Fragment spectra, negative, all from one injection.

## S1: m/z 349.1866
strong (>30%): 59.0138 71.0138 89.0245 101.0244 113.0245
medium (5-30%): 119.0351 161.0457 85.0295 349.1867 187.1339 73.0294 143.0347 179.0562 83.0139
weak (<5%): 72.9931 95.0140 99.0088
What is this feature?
Peaks explained: 101.0244 C4H5O3-, 89.0245 C3H5O3-, 71.0138 C3H3O2-, 59.0138 C2H3O2-. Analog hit: 2-(6-hydroxy-2,6-dimethylocta-2,7-dienoxy)-6-(hydroxymethyl)oxane-3,4,5-triol | C=CC(C)(O)CCC=C(C)COC1OC(CO)C(O)C(O)C1O | [M-H]- | delta +18.0106 | +H2O. That gives C16H29O8-. Probably water added: a hydrated form, or a less dehydrated ion of the same compound; the site is not known. CE 27.5.

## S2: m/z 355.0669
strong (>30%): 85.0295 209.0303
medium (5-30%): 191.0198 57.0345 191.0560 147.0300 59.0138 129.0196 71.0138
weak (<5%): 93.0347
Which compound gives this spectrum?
Fragment formulas: 209.0303 C6H9O8-, 191.0198 C6H7O7-, 85.0295 C4H5O2-. Level 3: C15H16O10 | [M-H]- | Coumaroyl + C6H9O8 or isomer | O=C(C=Cc1ccc(O)cc1)OC(C(=O)O)C(O)C(O)C(O)C(=O)O. (Organic oxygen compounds / Organooxygen compounds). CE 27.5.

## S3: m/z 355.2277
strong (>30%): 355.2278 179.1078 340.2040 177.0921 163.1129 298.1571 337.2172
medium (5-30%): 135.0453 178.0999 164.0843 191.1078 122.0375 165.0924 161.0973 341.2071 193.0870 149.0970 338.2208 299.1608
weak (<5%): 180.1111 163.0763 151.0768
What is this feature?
Assigned ions: 179.1078 C11H15O2-, 177.0921 C11H13O2-. C23H31O3-; most likely C23H32O3 as [M-H]-. No structure assigned. CE 27.5.

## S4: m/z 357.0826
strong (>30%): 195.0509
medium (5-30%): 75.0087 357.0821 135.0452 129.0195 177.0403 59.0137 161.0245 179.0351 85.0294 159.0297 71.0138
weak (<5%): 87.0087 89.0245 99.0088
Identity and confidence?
Main product ions: 195.0509 C6H11O7-, 135.0452 C8H7O2-, 75.0087 C2H3O3-. C15H17O10-; most likely C15H18O10 as [M-H]-. No structure assigned. CE 27.5.
Chance of each structure for C15H18O10 [M-H]-: O=C(C=Cc1ccc(O)c(O)c1)OC(C(=O)O)C(O)C(O)C(O)CO (in silico): 0.12 | O=C(C=Cc1ccc(O)c(O)c1)OCC(O)C(O)C(O)C(O)C(=O)O (in silico): 0.07 | O=C(C=Cc1ccc(O)c(O)c1)OC(=O)C(O)C(O)C(O)C(O)CO: 0.04 | something else: 0.77

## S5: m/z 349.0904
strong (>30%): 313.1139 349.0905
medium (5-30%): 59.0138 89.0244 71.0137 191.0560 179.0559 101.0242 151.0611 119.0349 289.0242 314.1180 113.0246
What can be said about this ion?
Assigned ions: 313.1139 C11H21O10-, 89.0244 C3H5O3-, 59.0138 C2H3O2-. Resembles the [M+Cl]- spectrum of maltitol (OCC(O)C(O)C(OC1OC(CO)C(O)C(O)C1O)C(O)CO, m/z 379.1013); the precursor differs by -CH2O. Ion C11H22ClO10-, neutral C11H22O10. Treat the relationship as a lead only. CE 27.5.

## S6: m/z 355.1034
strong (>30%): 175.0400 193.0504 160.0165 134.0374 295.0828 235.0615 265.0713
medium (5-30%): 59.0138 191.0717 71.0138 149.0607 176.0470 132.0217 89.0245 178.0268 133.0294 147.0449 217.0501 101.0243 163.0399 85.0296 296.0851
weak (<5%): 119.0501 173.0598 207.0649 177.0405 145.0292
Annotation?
Ion formula C16H19O9-; adduct and structure open. CE 27.5.

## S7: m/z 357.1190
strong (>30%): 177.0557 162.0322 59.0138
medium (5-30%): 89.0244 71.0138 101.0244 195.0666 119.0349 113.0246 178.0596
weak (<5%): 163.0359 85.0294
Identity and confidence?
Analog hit: Hydroxytyrosol 1-O-glucoside | OCC1OC(OCCc2ccc(O)c(O)c2)C(O)C(O)C1O | [M-H]- | delta +42.0106 | +C2H2O. Likely C16H22O9, observed as [M-H]-. Treat the relationship as a lead only. CE 27.5.

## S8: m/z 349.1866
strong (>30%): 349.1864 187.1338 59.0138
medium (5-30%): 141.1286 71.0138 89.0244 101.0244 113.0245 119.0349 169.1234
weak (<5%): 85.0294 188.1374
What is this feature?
Fragment formulas: 187.1338 C10H19O3-, 141.1286 C9H17O-, 101.0244 C4H5O3-, 89.0244 C3H5O3-, 71.0138 C3H3O2-, 59.0138 C2H3O2-. Ion formula C16H29O8-; adduct and structure open. CE 27.5.

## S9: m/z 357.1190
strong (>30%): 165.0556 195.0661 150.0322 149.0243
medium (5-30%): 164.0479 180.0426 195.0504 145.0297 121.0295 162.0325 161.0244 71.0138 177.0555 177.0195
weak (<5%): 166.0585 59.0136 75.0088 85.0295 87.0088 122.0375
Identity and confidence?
Fragment formulas: 195.0661 C10H11O4-, 165.0556 C9H9O3-, 149.0243 C8H5O3-. C16H21O9-; most likely C16H22O9 as [M-H]-. No structure assigned. CE 27.5.

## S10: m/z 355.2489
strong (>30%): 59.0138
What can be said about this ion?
Ion formula C20H35O5-; adduct and structure open. CE 27.5.

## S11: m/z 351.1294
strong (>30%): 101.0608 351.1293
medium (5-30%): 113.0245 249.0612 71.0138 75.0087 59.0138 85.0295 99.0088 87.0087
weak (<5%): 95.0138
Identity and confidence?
Main product ions: 249.0612 C9H13O8-, 113.0245 C5H5O3-, 101.0608 C5H9O2-, 71.0138 C3H3O2-. C14H23O10-; most likely C14H24O10 as [M-H]-. No structure assigned. CE 27.5.

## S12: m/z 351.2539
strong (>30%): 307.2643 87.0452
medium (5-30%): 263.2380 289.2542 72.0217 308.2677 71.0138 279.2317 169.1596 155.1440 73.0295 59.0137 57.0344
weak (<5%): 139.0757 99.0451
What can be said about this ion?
Assigned ions: 307.2643 C20H35O2-, 289.2542 C20H33O-, 263.2380 C18H31O-, 87.0452 C4H7O2-. C21H35O4-; most likely C21H36O4 as [M-H]-. No structure assigned. CE 27.5.

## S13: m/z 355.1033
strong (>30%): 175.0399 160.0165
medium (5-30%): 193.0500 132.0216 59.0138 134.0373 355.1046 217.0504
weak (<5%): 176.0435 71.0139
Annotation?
Main product ions: 193.0500 C10H9O4-, 175.0399 C10H7O3-. C16H19O9-; most likely C16H20O9 as [M-H]-. No structure assigned. CE 27.5.
Chance of each structure for C16H20O9 [M-H]-: COc1cc(C=CC(=O)OC2C(O)OC(CO)C(O)C2O)ccc1O: 0.47 | HY-N2723, COc1cc(C=CC(=O)OCC2OC(O)C(O)C(O)C2O)ccc1O: 0.04 | Feruloyl Hexoside, COc1cc(C=CC(=O)OC2OC(CO)C(O)C(O)C2O)ccc1O: 0.04 | something else: 0.45

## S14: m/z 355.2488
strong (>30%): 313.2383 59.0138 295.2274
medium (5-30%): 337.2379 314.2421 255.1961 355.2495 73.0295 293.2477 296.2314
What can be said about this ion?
Fragments: 337.2379 C20H33O4-, 313.2383 C18H33O4-, 295.2274 C18H31O3-, 59.0138 C2H3O2-. Ion formula C20H35O5-; adduct and structure open. CE 27.5.

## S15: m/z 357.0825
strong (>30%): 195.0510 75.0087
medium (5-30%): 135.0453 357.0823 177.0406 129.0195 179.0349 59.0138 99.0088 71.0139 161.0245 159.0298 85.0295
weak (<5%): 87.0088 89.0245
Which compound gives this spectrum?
Fragment formulas: 195.0510 C6H11O7-, 179.0349 C9H7O4-, 177.0406 C6H9O6-, 135.0453 C8H7O2-, 129.0195 C5H5O4-, 75.0087 C2H3O3-. C15H17O10-; most likely C15H18O10 as [M-H]-. No structure assigned. CE 27.5.
Chance of each structure for C15H18O10 [M-H]-: O=C(C=Cc1ccc(O)c(O)c1)OC(C(=O)O)C(O)C(O)C(O)CO (in silico): 0.12 | O=C(C=Cc1ccc(O)c(O)c1)OCC(O)C(O)C(O)C(O)C(=O)O (in silico): 0.07 | O=C(C=Cc1ccc(O)c(O)c1)OC(=O)C(O)C(O)C(O)C(O)CO: 0.04 | something else: 0.77

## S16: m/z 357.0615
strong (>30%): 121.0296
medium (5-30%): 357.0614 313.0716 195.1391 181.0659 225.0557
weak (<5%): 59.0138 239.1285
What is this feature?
C18H13O8-; most likely C18H14O8 as [M-H]-. No structure assigned. CE 27.5.
Chance of each structure for C18H14O8 [M-H]-: 4-[2-(4-carboxybenzoyl)oxyethoxycarbonyl]benzoic acid, O=C(O)c1ccc(C(=O)OCCOC(=O)c2ccc(C(=O)O)cc2)cc1: 0.30 | 3-[2-(3-carboxybenzoyl)oxyethoxycarbonyl]benzoic acid, O=C(O)c1cccc(C(=O)OCCOC(=O)c2cccc(C(=O)O)c2)c1: 0.05 | something else: 0.65

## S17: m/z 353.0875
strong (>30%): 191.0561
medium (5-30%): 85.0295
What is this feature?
Neutral formula C16H18O9 ([M-H]-); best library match Chlorogenic Acid, SMILES O=C(C=Cc1ccc(O)c(O)c1)OC1CC(O)(C(=O)O)CC(O)C1O. The spectrum does not separate it from 1-Caffeoylquinic acid (O=C(C=Cc1ccc(O)c(O)c1)OC1(C(=O)O)CC(O)C(O)C(O)C1). Compound class: Organic oxygen compounds / Organooxygen compounds. CE 27.5.

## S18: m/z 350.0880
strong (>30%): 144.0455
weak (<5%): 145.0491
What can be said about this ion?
C16H16NO8-; most likely C16H17NO8 as [M-H]-. No structure assigned. CE 27.5.
Chance of each structure for C16H17NO8 [M-H]-: O=C(O)c1cc(OC2OC(CO)C(O)C(O)C2O)nc2ccccc12 (in silico): 0.07 | O=C(O)c1nc2ccccc2cc1OC1OC(CO)C(O)C(O)C1O (in silico): 0.06 | something else: 0.87

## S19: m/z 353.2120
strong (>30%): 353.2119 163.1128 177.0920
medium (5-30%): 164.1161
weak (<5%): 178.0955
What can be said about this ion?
Fragment formulas: 177.0920 C11H13O2-, 163.1128 C11H15O-. C23H29O3-; most likely C23H30O3 as [M-H]-. No structure assigned. Likely class: Benzene and substituted derivatives. CE 27.5.
Chance of each structure for C23H30O3 [M-H]-: Cc1cc(Cc2cc(C)cc(C(C)(C)C=O)c2O)c(O)c(C(C)(C)C)c1 (in silico): 0.10 | Cc1cc(C(C)(C)C)cc(Cc2cc(C(C)(C)C)cc(C=O)c2O)c1O: 0.09 | Cc1cc(Cc2cc(C=O)cc(C(C)(C)C)c2O)c(O)c(C(C)(C)C)c1 (in silico): 0.04 | bis(3-tert-butyl-2-hydroxy-5-methylphenyl)methanone, Cc1cc(C(=O)c2cc(C)cc(C(C)(C)C)c2O)c(O)c(C(C)(C)C)c1: 0.03 | something else: 0.74

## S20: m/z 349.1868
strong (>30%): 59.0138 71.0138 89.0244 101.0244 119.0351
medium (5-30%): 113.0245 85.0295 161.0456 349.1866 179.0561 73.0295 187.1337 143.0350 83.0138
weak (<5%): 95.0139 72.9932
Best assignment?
Assigned ions: 89.0244 C3H5O3-, 71.0138 C3H3O2-, 59.0138 C2H3O2-. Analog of 2-(6-hydroxy-2,6-dimethylocta-2,7-dienoxy)-6-(hydroxymethyl)oxane-3,4,5-triol (C=CC(C)(O)CCC=C(C)COC1OC(CO)C(O)C(O)C1O); mass difference +18.0106, +H2O. That gives C16H29O8-. Reads as water added: a hydrated form, or a less dehydrated ion of the same compound. CE 27.5.

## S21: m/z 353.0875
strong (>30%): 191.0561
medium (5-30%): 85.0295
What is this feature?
Main product ions: 191.0561 C7H11O6-, 85.0295 C4H5O2-. Putatively Chlorogenic Acid (C16H18O9, [M-H]-): O=C(C=Cc1ccc(O)c(O)c1)OC1CC(O)(C(=O)O)CC(O)C1O Could also be 1-Caffeoylquinic acid (O=C(C=Cc1ccc(O)c(O)c1)OC1(C(=O)O)CC(O)C(O)C(O)C1). Belongs to Organooxygen compounds. CE 27.5.

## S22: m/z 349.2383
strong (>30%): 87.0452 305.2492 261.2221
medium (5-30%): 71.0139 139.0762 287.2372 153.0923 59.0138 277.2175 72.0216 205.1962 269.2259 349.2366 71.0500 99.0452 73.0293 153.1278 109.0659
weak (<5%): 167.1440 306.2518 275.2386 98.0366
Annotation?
Assigned ions: 305.2492 C20H33O2-, 87.0452 C4H7O2-. C21H33O4-; most likely C21H34O4 as [M-H]-. No structure assigned. CE 27.5.

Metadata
Study organism: Rosa multiflora
Mass spectrometer: Q Exactive
Data set: Reference metabolome of Rosa multiflora, several tissues, redundant spectra removed
